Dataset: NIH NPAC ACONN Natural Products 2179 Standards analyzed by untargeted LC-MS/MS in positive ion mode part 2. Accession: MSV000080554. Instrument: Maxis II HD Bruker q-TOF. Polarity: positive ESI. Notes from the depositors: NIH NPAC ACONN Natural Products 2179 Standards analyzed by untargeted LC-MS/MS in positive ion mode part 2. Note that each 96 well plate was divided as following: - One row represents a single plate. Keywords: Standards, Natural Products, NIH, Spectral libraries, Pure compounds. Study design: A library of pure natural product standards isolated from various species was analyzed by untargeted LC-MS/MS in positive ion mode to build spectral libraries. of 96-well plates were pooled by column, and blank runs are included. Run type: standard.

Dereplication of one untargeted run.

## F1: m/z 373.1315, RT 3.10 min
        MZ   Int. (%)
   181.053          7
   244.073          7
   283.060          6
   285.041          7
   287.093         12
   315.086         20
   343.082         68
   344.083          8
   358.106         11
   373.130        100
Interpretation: Likely formula C20H20O7 ([M+H]+, ion C20H21O7+). Estimated probability 0.99.

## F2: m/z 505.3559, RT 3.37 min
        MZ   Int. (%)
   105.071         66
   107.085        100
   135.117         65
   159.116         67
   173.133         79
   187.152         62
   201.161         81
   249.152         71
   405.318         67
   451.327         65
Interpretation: Composition C30H49O6+; not identified further. Estimated probability 0.90.

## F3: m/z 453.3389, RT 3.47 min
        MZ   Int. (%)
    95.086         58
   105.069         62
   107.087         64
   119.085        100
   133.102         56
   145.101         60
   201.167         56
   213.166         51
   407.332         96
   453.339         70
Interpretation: Composition C30H45O3+; not identified further. Class: Prenol lipids. Estimated probability 1.00.

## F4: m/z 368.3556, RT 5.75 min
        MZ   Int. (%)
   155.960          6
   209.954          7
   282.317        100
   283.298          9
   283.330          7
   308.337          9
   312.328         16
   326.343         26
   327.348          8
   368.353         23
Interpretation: Composition C23H46NO2+; not identified further. Estimated probability 0.98.
